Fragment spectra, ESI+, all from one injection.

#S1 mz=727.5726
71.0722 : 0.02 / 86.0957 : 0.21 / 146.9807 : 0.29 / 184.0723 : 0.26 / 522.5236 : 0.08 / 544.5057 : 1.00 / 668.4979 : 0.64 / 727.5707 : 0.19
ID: Ion C39H81N2NaO6P+, likely [M+Na]+ of C39H81N2O6P; structure open. tR 1507 s.
Assigned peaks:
  86.0957: C5H12N+
  146.9807: C2H5NaO4P+
  522.5236: C34H68NO2+
  668.4979: C36H72NNaO6P+ loss of C3H9N
  727.5707: C39H81N2NaO6P+ (precursor)

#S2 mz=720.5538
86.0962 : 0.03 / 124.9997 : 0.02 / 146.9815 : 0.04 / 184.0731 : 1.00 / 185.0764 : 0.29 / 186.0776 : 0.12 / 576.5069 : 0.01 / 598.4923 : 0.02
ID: [M+H]+ of PC 31:0, C39H78NO8P. tR 1511 s.
Assigned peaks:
  184.0731: C5H15NO4P+

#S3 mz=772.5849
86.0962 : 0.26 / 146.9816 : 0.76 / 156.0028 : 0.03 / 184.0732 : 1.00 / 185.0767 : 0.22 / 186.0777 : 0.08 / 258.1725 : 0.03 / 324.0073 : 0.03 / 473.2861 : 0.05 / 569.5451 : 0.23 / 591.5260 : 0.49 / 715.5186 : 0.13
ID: Ion C43H83NO8P+, likely [M+H]+ of C43H82NO8P; structure open. Class: Glycerophospholipids. tR 1513 s.
Assigned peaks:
  86.0962: C5H12N+
  184.0732: C5H15NO4P+

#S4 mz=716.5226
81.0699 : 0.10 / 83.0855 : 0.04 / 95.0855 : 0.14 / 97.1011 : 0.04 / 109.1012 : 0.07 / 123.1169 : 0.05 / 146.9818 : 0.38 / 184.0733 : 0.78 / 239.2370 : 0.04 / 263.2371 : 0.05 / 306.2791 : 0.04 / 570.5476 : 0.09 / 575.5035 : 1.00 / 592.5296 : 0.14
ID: Ion formula C39H75NO8P+; adduct and structure open. tR 1518 s.
Assigned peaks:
  81.0699: C6H9+
  83.0855: C6H11+
  95.0855: C7H11+
  109.1012: C8H13+
  123.1169: C9H15+
  184.0733: C5H15NO4P+
  239.2370: C16H31O+
  263.2371: C18H31O+
  306.2791: C20H36NO+
  575.5035: C37H67O4+
  592.5296: C37H70NO4+

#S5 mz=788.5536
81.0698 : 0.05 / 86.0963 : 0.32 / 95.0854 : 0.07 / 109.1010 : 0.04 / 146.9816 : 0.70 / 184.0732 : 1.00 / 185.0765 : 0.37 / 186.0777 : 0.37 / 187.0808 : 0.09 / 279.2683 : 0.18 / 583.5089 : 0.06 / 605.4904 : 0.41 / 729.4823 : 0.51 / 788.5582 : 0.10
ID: Ion formula C44H80NNaO7P+; adduct and structure open. Class: Glycerophospholipids. tR 1521 s.
Assigned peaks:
  81.0698: C6H9+
  86.0963: C5H12N+
  95.0854: C7H11+
  146.9816: C2H5NaO4P+
  279.2683: C19H35O+
  729.4823: C41H71NaO7P+ loss of C3H9N
  788.5582: C44H80NNaO7P+ (precursor)

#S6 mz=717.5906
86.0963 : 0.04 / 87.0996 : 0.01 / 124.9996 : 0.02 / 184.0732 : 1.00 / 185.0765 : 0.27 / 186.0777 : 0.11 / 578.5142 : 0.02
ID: Fragments are those of a sphingomyelin. Mass fits SM 35:1;O2, C40H81N2O6P, as [M+H]+. Sum composition; the individual chains are not resolved. tR 1523 s.
Assigned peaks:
  184.0732: C5H15NO4P+

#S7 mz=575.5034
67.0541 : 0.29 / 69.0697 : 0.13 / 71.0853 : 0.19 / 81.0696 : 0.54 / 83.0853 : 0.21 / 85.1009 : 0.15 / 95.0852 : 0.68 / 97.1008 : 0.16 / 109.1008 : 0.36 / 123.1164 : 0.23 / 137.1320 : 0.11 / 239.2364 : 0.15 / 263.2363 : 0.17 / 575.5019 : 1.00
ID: Ion formula C37H67O4+; adduct and structure open. tR 1523 s.
Assigned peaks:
  67.0541: C5H7+
  69.0697: C5H9+
  71.0853: C5H11+
  81.0696: C6H9+
  83.0853: C6H11+
  85.1009: C6H13+
  95.0852: C7H11+
  97.1008: C7H13+
  109.1008: C8H13+
  123.1164: C9H15+
  137.1320: C10H17+
  239.2364: C16H31O+
  263.2363: C18H31O+
  575.5019: C37H67O4+ (precursor)

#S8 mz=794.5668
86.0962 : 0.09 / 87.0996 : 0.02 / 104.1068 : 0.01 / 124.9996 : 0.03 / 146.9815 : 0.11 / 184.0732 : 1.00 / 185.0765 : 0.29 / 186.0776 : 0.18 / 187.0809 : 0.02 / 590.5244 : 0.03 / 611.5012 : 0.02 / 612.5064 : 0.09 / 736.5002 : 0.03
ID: Ion C45H81NO8P+, likely [M+H]+ of C45H80NO8P; structure open. tR 1525 s.
Assigned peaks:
  86.0962: C5H12N+
  184.0732: C5H15NO4P+

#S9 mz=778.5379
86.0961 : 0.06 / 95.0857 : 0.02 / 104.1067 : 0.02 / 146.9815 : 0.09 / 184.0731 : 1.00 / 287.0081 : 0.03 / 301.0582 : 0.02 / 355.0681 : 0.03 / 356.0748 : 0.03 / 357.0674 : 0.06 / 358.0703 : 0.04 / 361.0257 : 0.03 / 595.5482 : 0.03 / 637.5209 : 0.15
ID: Ion formula C44H77NO8P+; adduct and structure open. tR 1527 s.
Assigned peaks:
  86.0961: C5H12N+
  184.0731: C5H15NO4P+

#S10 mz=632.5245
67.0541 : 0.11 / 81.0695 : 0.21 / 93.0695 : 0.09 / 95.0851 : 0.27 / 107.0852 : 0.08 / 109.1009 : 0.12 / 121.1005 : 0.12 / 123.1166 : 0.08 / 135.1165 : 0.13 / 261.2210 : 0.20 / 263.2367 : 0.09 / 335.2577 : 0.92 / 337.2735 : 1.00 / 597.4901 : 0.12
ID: Level 3: DG 18:2_18:3 | C39H66O5 | [M+NH4]+. Chain lengths come from the fragments; sn-positions and double-bond positions are open. tR 1527 s.
Assigned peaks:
  67.0541: C5H7+
  81.0695: C6H9+
  93.0695: C7H9+
  95.0851: C7H11+
  107.0852: C8H11+
  109.1009: C8H13+
  121.1005: C9H13+
  123.1166: C9H15+
  135.1165: C10H15+
  261.2210: C18H29O+
  263.2367: C18H31O+
  335.2577: C21H35O3+
  337.2735: C21H37O3+

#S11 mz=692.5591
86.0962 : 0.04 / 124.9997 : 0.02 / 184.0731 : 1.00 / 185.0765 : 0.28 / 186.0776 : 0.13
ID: Level 3: PC O-30:0 | C38H78NO7P | [M+H]+. Sum composition; the individual chains are not resolved. tR 1528 s.
Assigned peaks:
  184.0731: C5H15NO4P+

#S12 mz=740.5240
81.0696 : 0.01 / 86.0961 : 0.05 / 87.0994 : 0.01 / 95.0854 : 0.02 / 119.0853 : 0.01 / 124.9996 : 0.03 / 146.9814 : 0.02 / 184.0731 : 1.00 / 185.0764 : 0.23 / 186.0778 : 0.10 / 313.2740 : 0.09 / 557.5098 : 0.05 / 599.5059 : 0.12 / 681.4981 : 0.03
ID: Ion formula C41H75NO8P+; adduct and structure open. tR 1529 s.
Assigned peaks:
  86.0961: C5H12N+
  184.0731: C5H15NO4P+

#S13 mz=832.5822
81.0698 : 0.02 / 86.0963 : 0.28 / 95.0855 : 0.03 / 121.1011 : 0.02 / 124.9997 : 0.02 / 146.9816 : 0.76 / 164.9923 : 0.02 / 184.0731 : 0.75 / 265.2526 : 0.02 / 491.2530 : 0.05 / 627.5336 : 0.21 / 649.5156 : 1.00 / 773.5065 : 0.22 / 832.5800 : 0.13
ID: Ion C46H84NNaO8P+, likely [M+Na]+ of C46H84NO8P; structure open. tR 1533 s.
Assigned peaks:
  86.0963: C5H12N+
  146.9816: C2H5NaO4P+
  491.2530: C25H41NaO6P+
  627.5336: C41H71O4+
  773.5065: C43H75NaO8P+ loss of C3H9N
  832.5800: C46H84NNaO8P+ (precursor)

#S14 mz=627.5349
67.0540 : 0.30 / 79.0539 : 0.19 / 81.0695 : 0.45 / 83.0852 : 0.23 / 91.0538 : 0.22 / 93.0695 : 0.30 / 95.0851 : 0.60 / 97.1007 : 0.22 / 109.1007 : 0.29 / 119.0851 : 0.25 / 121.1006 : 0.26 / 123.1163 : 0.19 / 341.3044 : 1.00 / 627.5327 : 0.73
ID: Ion formula C41H71O4+; adduct and structure open. Co-elutes with S13, which gives this ion as a fragment: possibly formed in the source. tR 1534 s.
Assigned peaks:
  67.0540: C5H7+
  79.0539: C6H7+
  81.0695: C6H9+
  83.0852: C6H11+
  91.0538: C7H7+
  93.0695: C7H9+
  95.0851: C7H11+
  97.1007: C7H13+
  109.1007: C8H13+
  119.0851: C9H11+
  121.1006: C9H13+
  123.1163: C9H15+
  341.3044: C21H41O3+
  627.5327: C41H71O4+ (precursor)

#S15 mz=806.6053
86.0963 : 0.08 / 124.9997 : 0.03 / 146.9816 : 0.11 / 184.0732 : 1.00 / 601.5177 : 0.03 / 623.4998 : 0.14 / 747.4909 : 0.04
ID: Ion C47H85NO7P+, likely [M+H]+ of C47H84NO7P; structure open. Class: Glycerophospholipids. tR 1534 s.
Assigned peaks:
  86.0963: C5H12N+
  184.0732: C5H15NO4P+

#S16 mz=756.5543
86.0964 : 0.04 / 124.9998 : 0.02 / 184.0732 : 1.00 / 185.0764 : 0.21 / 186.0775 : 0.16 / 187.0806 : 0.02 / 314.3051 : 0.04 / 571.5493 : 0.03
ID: phosphatidylcholine; PC 34:3; C42H78NO8P; [M+H]+. Only the total of carbons and double bonds is known. tR 1535 s.
Assigned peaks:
  184.0732: C5H15NO4P+

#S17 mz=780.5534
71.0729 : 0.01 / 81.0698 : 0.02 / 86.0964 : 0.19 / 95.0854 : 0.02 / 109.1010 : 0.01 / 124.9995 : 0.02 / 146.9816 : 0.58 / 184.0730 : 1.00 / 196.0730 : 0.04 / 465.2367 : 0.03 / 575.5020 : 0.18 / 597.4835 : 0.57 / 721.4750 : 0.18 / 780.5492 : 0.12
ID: Ion formula C42H80NNaO8P+; adduct and structure open. tR 1536 s.
Assigned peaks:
  86.0964: C5H12N+
  146.9816: C2H5NaO4P+
  575.5020: C37H67O4+
  721.4750: C39H71NaO8P+ loss of C3H9N
  780.5492: C42H80NNaO8P+ (precursor)

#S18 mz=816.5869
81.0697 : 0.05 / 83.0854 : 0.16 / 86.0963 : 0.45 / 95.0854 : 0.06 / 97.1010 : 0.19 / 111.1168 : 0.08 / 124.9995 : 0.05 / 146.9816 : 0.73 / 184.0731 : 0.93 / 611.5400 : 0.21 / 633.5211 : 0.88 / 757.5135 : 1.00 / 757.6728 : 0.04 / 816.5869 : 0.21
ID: Ion formula C46H84NNaO7P+; adduct and structure open. tR 1536 s.
Assigned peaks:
  81.0697: C6H9+
  83.0854: C6H11+
  86.0963: C5H12N+
  95.0854: C7H11+
  97.1010: C7H13+
  111.1168: C8H15+
  146.9816: C2H5NaO4P+
  757.5135: C43H75NaO7P+ loss of C3H9N
  816.5869: C46H84NNaO7P+ (precursor)

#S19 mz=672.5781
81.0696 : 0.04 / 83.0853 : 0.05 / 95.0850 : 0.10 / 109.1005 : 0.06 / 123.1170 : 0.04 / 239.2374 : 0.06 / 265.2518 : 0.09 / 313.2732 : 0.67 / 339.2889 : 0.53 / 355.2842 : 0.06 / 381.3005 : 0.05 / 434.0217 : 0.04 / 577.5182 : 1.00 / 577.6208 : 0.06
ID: Ion formula C39H78NO7+; adduct and structure open. tR 1536 s.
Assigned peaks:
  81.0696: C6H9+
  83.0853: C6H11+
  95.0850: C7H11+
  109.1005: C8H13+
  265.2518: C18H33O+
  313.2732: C19H37O3+
  339.2889: C21H39O3+
  355.2842: C21H39O4+
  577.5182: C37H69O4+ loss of C2H9NO3

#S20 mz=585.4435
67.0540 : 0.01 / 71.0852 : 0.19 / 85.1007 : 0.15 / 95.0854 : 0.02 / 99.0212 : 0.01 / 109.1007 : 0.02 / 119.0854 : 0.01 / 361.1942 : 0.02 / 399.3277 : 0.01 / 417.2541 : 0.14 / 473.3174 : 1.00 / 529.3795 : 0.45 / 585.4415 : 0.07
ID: Ion C37H62O3P+, likely [M+H]+ of C37H61O3P; structure open. tR 1538 s.
Assigned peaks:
  71.0852: C5H11+
  85.1007: C6H13+
  417.2541: C25H38O3P+
  473.3174: C29H46O3P+
  529.3795: C33H54O3P+ loss of C4H8
  585.4415: C37H62O3P+ (precursor)

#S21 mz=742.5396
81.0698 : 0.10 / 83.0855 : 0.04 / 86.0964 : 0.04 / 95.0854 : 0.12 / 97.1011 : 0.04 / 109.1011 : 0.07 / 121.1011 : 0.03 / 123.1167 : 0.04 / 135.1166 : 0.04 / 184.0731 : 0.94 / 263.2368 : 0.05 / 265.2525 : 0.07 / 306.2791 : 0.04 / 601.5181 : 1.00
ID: Ion formula C41H77NO8P+; adduct and structure open. Class: Glycerophospholipids. tR 1538 s.
Assigned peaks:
  81.0698: C6H9+
  83.0855: C6H11+
  95.0854: C7H11+
  97.1011: C7H13+
  109.1011: C8H13+
  184.0731: C5H15NO4P+
  263.2368: C18H31O+
  265.2525: C18H33O+
  601.5181: C39H69O4+

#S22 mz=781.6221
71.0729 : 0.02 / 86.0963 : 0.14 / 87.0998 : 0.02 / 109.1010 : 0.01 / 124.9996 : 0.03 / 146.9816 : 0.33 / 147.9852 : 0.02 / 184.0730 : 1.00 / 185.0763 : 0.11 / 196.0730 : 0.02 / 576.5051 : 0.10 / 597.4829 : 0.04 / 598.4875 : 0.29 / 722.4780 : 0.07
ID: [M+H]+ of SM 40:4;O2, C45H85N2O6P. tR 1538 s.
Assigned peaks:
  86.0963: C5H12N+
  184.0730: C5H15NO4P+

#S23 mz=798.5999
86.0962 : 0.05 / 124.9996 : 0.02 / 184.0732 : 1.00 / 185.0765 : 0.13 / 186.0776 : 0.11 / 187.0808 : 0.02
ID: Ion formula C45H85NO8P+; adduct and structure open. tR 1539 s.
Assigned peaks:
  86.0962: C5H12N+
  184.0732: C5H15NO4P+

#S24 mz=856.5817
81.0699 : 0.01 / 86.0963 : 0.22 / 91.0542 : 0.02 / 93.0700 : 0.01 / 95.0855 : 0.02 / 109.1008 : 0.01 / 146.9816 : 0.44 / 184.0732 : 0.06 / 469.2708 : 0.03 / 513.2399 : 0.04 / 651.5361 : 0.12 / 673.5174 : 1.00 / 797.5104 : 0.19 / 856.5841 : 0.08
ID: Ion C48H84NNaO8P+, likely [M+Na]+ of C48H84NO8P; structure open. tR 1547 s.
Assigned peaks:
  86.0963: C5H12N+
  146.9816: C2H5NaO4P+
  651.5361: C46H69NO+•
  673.5174: C45H69O4+
  856.5841: C48H84NNaO8P+ (precursor)

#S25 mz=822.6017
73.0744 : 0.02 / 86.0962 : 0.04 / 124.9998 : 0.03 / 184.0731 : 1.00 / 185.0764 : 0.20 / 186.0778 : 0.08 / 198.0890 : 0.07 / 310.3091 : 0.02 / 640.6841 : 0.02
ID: Ion formula C47H85NO8P+; adduct and structure open. tR 1550 s.
Assigned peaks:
  86.0962: C5H12N+
  184.0731: C5H15NO4P+
  198.0890: C6H17NO4P+

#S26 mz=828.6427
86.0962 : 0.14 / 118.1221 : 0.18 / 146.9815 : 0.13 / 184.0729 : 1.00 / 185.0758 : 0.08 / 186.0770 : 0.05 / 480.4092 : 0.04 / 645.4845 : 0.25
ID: Tentative composition C47H91NO8P+. tR 1553 s.
Assigned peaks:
  86.0962: C5H12N+
  118.1221: C6H16NO+
  184.0729: C5H15NO4P+
  645.4845: C36H70O7P+

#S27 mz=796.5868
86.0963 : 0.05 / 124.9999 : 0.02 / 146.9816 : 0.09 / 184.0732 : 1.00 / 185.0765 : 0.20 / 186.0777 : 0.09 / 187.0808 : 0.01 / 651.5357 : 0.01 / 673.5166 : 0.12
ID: Ion C45H83NO8P+, likely [M+H]+ of C45H82NO8P; structure open. tR 1554 s.
Assigned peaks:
  86.0963: C5H12N+
  184.0732: C5H15NO4P+
  673.5166: C38H74O7P+

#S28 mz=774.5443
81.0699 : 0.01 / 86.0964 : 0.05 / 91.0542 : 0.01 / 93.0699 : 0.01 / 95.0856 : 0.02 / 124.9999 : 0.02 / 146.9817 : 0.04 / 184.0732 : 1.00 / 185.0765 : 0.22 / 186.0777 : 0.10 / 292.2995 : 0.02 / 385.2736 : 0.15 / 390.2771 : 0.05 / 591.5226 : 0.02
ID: Ion formula C45H77NO7P+; adduct and structure open. tR 1557 s.
Assigned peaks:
  86.0964: C5H12N+
  184.0732: C5H15NO4P+
  385.2736: C25H37O3+

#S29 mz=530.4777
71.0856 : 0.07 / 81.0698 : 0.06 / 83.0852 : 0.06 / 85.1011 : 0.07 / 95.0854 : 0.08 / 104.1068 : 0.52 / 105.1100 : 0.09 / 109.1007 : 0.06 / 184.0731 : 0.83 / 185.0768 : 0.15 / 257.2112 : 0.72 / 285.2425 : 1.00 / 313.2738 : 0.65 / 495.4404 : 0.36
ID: Formula only (level 4): ion C31H64NO5+; adduct uncertain. tR 1557 s.
Assigned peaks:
  71.0856: C5H11+
  81.0698: C6H9+
  83.0852: C6H11+
  85.1011: C6H13+
  95.0854: C7H11+
  109.1007: C8H13+
  257.2112: C15H29O3+
  285.2425: C17H33O3+
  313.2738: C19H37O3+
  495.4404: C31H59O4+ loss of H2O + NH3

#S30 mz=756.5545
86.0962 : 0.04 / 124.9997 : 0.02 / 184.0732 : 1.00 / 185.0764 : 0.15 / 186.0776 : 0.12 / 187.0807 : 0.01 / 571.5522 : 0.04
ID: Fragments are those of a phosphatidylcholine. Mass fits PC 34:3, C42H78NO8P, as [M+H]+. Sum composition; the individual chains are not resolved. tR 1558 s.
Assigned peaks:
  86.0962: C5H12N+
  184.0732: C5H15NO4P+

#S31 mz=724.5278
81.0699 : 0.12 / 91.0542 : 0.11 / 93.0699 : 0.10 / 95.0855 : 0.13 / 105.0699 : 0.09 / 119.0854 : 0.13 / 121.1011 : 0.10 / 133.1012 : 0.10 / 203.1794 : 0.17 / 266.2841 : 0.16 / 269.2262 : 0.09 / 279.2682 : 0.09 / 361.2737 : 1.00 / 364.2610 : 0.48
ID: Ion formula C41H75NO7P+; adduct and structure open. tR 1558 s.
Assigned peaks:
  81.0699: C6H9+
  91.0542: C7H7+
  93.0699: C7H9+
  95.0855: C7H11+
  105.0699: C8H9+
  119.0854: C9H11+
  121.1011: C9H13+
  133.1012: C10H13+
  203.1794: C15H23+
  266.2841: C18H36N+
  269.2262: C20H29+
  279.2682: C19H35O+
  361.2737: C23H37O3+
  364.2610: C18H39NO4P+

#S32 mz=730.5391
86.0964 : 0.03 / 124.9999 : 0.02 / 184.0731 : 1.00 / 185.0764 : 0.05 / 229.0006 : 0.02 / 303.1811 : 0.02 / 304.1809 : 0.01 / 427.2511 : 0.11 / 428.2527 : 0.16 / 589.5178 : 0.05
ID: [M+H]+ of PC 32:2, C40H76NO8P (rule-based lipid annotation). tR 1561 s.
Assigned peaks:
  184.0731: C5H15NO4P+
  589.5178: C38H69O4+

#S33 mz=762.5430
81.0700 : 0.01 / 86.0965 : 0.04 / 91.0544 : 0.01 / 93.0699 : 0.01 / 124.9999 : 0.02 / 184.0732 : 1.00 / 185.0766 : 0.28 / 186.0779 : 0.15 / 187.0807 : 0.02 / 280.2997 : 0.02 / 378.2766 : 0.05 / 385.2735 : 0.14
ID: [M+H]+ of PC O-36:7, C44H76NO7P (rule-based lipid annotation). tR 1562 s.
Assigned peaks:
  86.0965: C5H12N+
  184.0732: C5H15NO4P+
  378.2766: C19H41NO4P+
  385.2735: C25H37O3+

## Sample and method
Organism or sample type: Homo sapiens
MS platform: Orbitrap Eclipse
Study design: Lipidomics of NIST SRM 1950 reference plasma was used to test a capillary LC/nanoelectrospray method on an Orbitrap Tribrid instrument. MS/MS acquisition in the Orbitrap analyzer was compared with acquisition in the quadrupole linear ion trap (QLT), each in triplicate.
Preparation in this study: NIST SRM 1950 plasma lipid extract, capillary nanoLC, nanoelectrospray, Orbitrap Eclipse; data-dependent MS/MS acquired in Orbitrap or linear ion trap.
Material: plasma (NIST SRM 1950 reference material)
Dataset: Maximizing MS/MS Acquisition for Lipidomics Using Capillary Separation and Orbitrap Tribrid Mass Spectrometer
Tags: lipidomics, nanoLC, tribrid instrument
